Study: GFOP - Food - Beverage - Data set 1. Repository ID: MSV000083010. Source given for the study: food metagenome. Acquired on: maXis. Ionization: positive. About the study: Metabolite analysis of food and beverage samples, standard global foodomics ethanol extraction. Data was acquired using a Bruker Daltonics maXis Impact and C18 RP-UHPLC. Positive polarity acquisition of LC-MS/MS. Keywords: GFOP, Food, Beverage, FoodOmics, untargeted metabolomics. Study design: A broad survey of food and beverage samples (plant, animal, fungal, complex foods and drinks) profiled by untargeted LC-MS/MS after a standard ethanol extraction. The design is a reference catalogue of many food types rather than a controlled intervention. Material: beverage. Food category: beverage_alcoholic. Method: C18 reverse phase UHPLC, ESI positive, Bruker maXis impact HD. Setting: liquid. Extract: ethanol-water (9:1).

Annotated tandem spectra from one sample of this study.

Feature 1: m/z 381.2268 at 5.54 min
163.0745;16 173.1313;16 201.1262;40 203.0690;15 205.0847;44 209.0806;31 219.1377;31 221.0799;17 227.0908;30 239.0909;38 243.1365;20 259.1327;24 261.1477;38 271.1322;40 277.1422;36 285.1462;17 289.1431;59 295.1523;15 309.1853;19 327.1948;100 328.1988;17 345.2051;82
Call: Likely formula C21H32O6 ([M+H]+, ion C21H33O6+).
Peak formulas, by exact mass: 163.0745: C10H11O2+ | 173.1313: C13H17+ | 201.1262: C14H17O+ loss of C7H16O5 | 203.0690: C12H11O3+ loss of C9H22O3 | 205.0847: C12H13O3+ loss of C9H20O3 | 209.0806: C11H13O4+ loss of C10H20O2 | 219.1377: C14H19O2+ loss of C7H14O4 | 221.0799: C12H13O4+ loss of C9H20O2 | 227.0908: C11H15O5+ loss of C10H18O | 239.0909: C12H15O5+ loss of C9H18O | 261.1477: C16H21O3+ loss of C5H12O3 | 277.1422: C16H21O4+ loss of C5H12O2 | 285.1462: C18H21O3+ loss of C3H12O3 | 295.1523: C16H23O5+ loss of C5H10O | 327.1948: C21H27O3+ loss of 3 H2O | 345.2051: C21H29O4+ loss of 2 H2O
Chance of each structure for C21H32O6 [M+H]+: CC(C)CC(=O)C1=C(O)C2(O)C(CC3C(C)(C)C(C(C)(C)O)CC32O)C1=O (0.12) | CC(C)=CCC1C(=O)C(C(=O)CC(C)C)=C(O)C1(O)C(=O)CCC(C)(C)O (in silico) (0.05) | other (0.83)

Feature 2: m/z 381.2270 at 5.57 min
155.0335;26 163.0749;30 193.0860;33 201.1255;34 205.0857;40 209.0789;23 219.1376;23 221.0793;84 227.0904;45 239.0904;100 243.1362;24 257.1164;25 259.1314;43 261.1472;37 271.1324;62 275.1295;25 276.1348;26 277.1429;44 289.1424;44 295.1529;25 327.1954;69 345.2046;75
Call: Likely formula C21H32O6 ([M+H]+, ion C21H33O6+).
Peak formulas, by exact mass: 155.0335: C7H7O4+ | 163.0749: C10H11O2+ | 193.0860: C11H13O3+ loss of C10H20O3 | 201.1255: C14H17O+ loss of C7H16O5 | 205.0857: C12H13O3+ loss of C9H20O3 | 209.0789: C11H13O4+ loss of C10H20O2 | 219.1376: C14H19O2+ loss of C7H14O4 | 221.0793: C12H13O4+ loss of C9H20O2 | 227.0904: C11H15O5+ loss of C10H18O | 239.0904: C12H15O5+ loss of C9H18O | 261.1472: C16H21O3+ loss of C5H12O3 | 276.1348: C16H20O4+• | 277.1429: C16H21O4+ loss of C5H12O2 | 295.1529: C16H23O5+ loss of C5H10O | 327.1954: C21H27O3+ loss of 3 H2O | 345.2046: C21H29O4+ loss of 2 H2O

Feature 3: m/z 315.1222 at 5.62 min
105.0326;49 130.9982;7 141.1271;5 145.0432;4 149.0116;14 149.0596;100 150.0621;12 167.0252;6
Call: [M+H]+ of C18H18O5: Diethylene glycol dibenzoate, O=C(OCCOCCOC(=O)c1ccccc1)c1ccccc1, or an isomer much like it.
Peak formulas, by exact mass: 105.0326: C7H5O+ | 149.0596: C9H9O2+ loss of C9H10O3
Chance of each structure for C18H18O5 [M+H]+: Diethylene glycol dibenzoate, O=C(OCCOCCOC(=O)c1ccccc1)c1ccccc1 (0.41) | other (0.59)

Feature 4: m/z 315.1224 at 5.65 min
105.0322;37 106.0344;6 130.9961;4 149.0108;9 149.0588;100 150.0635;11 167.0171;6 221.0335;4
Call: [M+H]+ of C18H18O5: Diethylene glycol dibenzoate, O=C(OCCOCCOC(=O)c1ccccc1)c1ccccc1, or an isomer much like it.
Peak formulas, by exact mass: 105.0322: C7H5O+ | 130.9961: C4H3O5+ loss of C14H16 | 149.0588: C9H9O2+ loss of C9H10O3
Chance of each structure for C18H18O5 [M+H]+: Diethylene glycol dibenzoate, O=C(OCCOCCOC(=O)c1ccccc1)c1ccccc1 (0.41) | other (0.59)

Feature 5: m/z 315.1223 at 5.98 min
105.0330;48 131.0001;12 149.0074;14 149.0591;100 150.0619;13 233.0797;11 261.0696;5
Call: [M+H]+ of C18H18O5: Diethylene glycol dibenzoate, O=C(OCCOCCOC(=O)c1ccccc1)c1ccccc1, or an isomer much like it.
Peak formulas, by exact mass: 105.0330: C7H5O+ | 149.0591: C9H9O2+ loss of C9H10O3 | 233.0797: C13H13O4+ loss of C5H6O
Chance of each structure for C18H18O5 [M+H]+: Diethylene glycol dibenzoate, O=C(OCCOCCOC(=O)c1ccccc1)c1ccccc1 (0.41) | other (0.59)

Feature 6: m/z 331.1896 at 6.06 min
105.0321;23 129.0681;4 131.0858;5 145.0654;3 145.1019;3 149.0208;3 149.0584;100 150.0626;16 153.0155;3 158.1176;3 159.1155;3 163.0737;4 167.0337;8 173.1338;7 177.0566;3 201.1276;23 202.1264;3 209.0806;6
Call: The ion is C20H27O4+.
Peak formulas, by exact mass: 105.0321: C7H5O+ | 131.0858: C10H11+ | 149.0584: C9H9O2+ loss of C11H18O2 | 167.0337: C8H7O4+ loss of C12H20 | 209.0806: C11H13O4+ loss of C9H14

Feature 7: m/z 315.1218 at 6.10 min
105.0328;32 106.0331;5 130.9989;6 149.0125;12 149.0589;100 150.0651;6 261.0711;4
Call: [M+H]+ of C18H18O5: Diethylene glycol dibenzoate, O=C(OCCOCCOC(=O)c1ccccc1)c1ccccc1, or an isomer much like it.
Peak formulas, by exact mass: 105.0328: C7H5O+ | 149.0589: C9H9O2+ loss of C9H10O3
Chance of each structure for C18H18O5 [M+H]+: Diethylene glycol dibenzoate, O=C(OCCOCCOC(=O)c1ccccc1)c1ccccc1 (0.41) | other (0.59)

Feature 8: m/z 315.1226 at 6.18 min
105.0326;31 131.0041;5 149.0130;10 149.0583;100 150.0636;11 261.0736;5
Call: [M+H]+ of C18H18O5: Diethylene glycol dibenzoate, O=C(OCCOCCOC(=O)c1ccccc1)c1ccccc1, or an isomer much like it.
Peak formulas, by exact mass: 105.0326: C7H5O+ | 149.0583: C9H9O2+ loss of C9H10O3 | 261.0736: C14H13O5+ loss of C4H6
Chance of each structure for C18H18O5 [M+H]+: Diethylene glycol dibenzoate, O=C(OCCOCCOC(=O)c1ccccc1)c1ccccc1 (0.41) | other (0.59)

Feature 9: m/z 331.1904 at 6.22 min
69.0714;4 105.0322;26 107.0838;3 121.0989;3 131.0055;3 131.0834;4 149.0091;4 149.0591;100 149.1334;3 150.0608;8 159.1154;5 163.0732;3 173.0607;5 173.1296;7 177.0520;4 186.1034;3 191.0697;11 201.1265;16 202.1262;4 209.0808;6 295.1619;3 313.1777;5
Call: The ion is C20H27O4+.
Peak formulas, by exact mass: 105.0322: C7H5O+ | 149.0591: C9H9O2+ loss of C11H18O2 | 159.1154: C12H15+ loss of C8H12O4 | 191.0697: C11H11O3+ loss of C9H16O | 201.1265: C14H17O+ loss of C6H10O3 | 209.0808: C11H13O4+ loss of C9H14 | 313.1777: C20H25O3+ loss of H2O

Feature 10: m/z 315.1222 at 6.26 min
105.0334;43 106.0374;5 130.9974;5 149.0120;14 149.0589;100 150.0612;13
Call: [M+H]+ of C18H18O5: Diethylene glycol dibenzoate, O=C(OCCOCCOC(=O)c1ccccc1)c1ccccc1, or an isomer much like it.
Peak formulas, by exact mass: 105.0334: C7H5O+ | 130.9974: C4H3O5+ loss of C14H16 | 149.0589: C9H9O2+ loss of C9H10O3
Chance of each structure for C18H18O5 [M+H]+: Diethylene glycol dibenzoate, O=C(OCCOCCOC(=O)c1ccccc1)c1ccccc1 (0.41) | other (0.59)

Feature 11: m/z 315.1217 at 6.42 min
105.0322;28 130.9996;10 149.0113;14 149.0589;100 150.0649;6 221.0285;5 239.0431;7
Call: [M+H]+ of C18H18O5: Diethylene glycol dibenzoate, O=C(OCCOCCOC(=O)c1ccccc1)c1ccccc1, or an isomer much like it.
Peak formulas, by exact mass: 105.0322: C7H5O+ | 149.0589: C9H9O2+ loss of C9H10O3
Chance of each structure for C18H18O5 [M+H]+: Diethylene glycol dibenzoate, O=C(OCCOCCOC(=O)c1ccccc1)c1ccccc1 (0.41) | other (0.59)

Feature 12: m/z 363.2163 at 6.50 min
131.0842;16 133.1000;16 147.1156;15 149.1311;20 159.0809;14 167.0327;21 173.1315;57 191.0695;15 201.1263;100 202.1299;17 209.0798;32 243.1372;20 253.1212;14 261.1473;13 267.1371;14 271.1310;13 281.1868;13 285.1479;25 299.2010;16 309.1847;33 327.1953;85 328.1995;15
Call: Likely formula C21H30O5 ([M+H]+, ion C21H31O5+).
Peak formulas, by exact mass: 131.0842: C10H11+ | 133.1000: C10H13+ | 147.1156: C11H15+ | 149.1311: C11H17+ | 167.0327: C8H7O4+ loss of C13H24O | 173.1315: C13H17+ loss of C8H14O5 | 191.0695: C11H11O3+ loss of C10H20O2 | 201.1263: C14H17O+ loss of C7H14O4 | 209.0798: C11H13O4+ loss of C10H18O | 243.1372: C16H19O2+ loss of C5H12O3 | 261.1473: C16H21O3+ loss of C5H10O2 | 267.1371: C18H19O2+ loss of C3H12O3 | 281.1868: C20H25O+ loss of CH6O4 | 285.1479: C18H21O3+ loss of C3H10O2 | 309.1847: C21H25O2+ loss of 3 H2O | 327.1953: C21H27O3+ loss of 2 H2O
Chance of each structure for C21H30O5 [M+H]+: C=C(C)C1CC2(O)C(CC3C(=O)C(C(=O)CC(C)C)=C(O)C32O)C1(C)C (0.10) | other (0.90)

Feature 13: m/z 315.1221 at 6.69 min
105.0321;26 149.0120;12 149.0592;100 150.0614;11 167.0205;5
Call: [M+H]+ of C18H18O5: Diethylene glycol dibenzoate, O=C(OCCOCCOC(=O)c1ccccc1)c1ccccc1, or an isomer much like it.
Peak formulas, by exact mass: 105.0321: C7H5O+ | 149.0592: C9H9O2+ loss of C9H10O3
Chance of each structure for C18H18O5 [M+H]+: Diethylene glycol dibenzoate, O=C(OCCOCCOC(=O)c1ccccc1)c1ccccc1 (0.41) | other (0.59)

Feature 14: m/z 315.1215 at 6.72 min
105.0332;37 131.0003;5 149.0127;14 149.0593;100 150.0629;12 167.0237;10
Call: [M+H]+ of C18H18O5: Diethylene glycol dibenzoate, O=C(OCCOCCOC(=O)c1ccccc1)c1ccccc1, or an isomer much like it.
Peak formulas, by exact mass: 105.0332: C7H5O+ | 149.0593: C9H9O2+ loss of C9H10O3
Chance of each structure for C18H18O5 [M+H]+: Diethylene glycol dibenzoate, O=C(OCCOCCOC(=O)c1ccccc1)c1ccccc1 (0.41) | other (0.59)

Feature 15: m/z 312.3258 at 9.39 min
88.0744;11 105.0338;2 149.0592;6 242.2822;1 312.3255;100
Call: Likely formula C20H41NO ([M+H]+, ion C20H42NO+).
Peak formulas, by exact mass: 88.0744: C4H10NO+ | 242.2822: C16H36N+ loss of C4H6O | 312.3255: C20H42NO+ precursor
Chance of each structure for C20H41NO [M+H]+: N-hexadecylbutanamide, CCCCCCCCCCCCCCCCNC(=O)CCC (0.06) | 4-hexadecylmorpholine, CCCCCCCCCCCCCCCCN1CCOCC1 (0.04) | N-hexadecyl-2-methylpropanamide, CCCCCCCCCCCCCCCCNC(=O)C(C)C (0.04) | other (0.86)

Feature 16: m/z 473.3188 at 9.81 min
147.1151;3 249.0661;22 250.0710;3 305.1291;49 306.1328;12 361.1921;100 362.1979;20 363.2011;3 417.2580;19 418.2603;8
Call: Likely formula C29H45O3P ([M+H]+, ion C29H46O3P+). Likely class: Benzene and substituted derivatives.
Peak formulas, by exact mass: 249.0661: C13H14O3P+ | 305.1291: C17H22O3P+ loss of C12H24 | 361.1921: C21H30O3P+ loss of C8H16
Chance of each structure for C29H45O3P [M+H]+: CC(C)(C)c1ccc(OP(C)(=O)Oc2ccc(C(C)(C)C)cc2C(C)(C)C)c(C(C)(C)C)c1 (0.25) | bis(2,4-ditert-butylphenyl) methyl phosphite, COP(Oc1ccc(C(C)(C)C)cc1C(C)(C)C)Oc1ccc(C(C)(C)C)cc1C(C)(C)C (0.14) | Cc1cc(C(C)(C)C)c(OP(O)Oc2ccc(C(C)(C)C)cc2C(C)(C)C)c(C(C)(C)C)c1 (0.11) | other (0.50)

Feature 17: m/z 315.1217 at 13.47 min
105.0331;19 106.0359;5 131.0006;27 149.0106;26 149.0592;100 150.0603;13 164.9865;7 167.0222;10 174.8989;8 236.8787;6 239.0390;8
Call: [M+H]+ of C18H18O5: Diethylene glycol dibenzoate, O=C(OCCOCCOC(=O)c1ccccc1)c1ccccc1, or an isomer much like it.
Peak formulas, by exact mass: 105.0331: C7H5O+ | 149.0592: C9H9O2+ loss of C9H10O3
Chance of each structure for C18H18O5 [M+H]+: Diethylene glycol dibenzoate, O=C(OCCOCCOC(=O)c1ccccc1)c1ccccc1 (0.41) | other (0.59)

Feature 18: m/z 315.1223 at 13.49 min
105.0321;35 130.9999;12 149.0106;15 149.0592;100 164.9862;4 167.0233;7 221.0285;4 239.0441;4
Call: [M+H]+ of C18H18O5: Diethylene glycol dibenzoate, O=C(OCCOCCOC(=O)c1ccccc1)c1ccccc1, or an isomer much like it.
Peak formulas, by exact mass: 105.0321: C7H5O+ | 149.0592: C9H9O2+ loss of C9H10O3
Chance of each structure for C18H18O5 [M+H]+: Diethylene glycol dibenzoate, O=C(OCCOCCOC(=O)c1ccccc1)c1ccccc1 (0.41) | other (0.59)
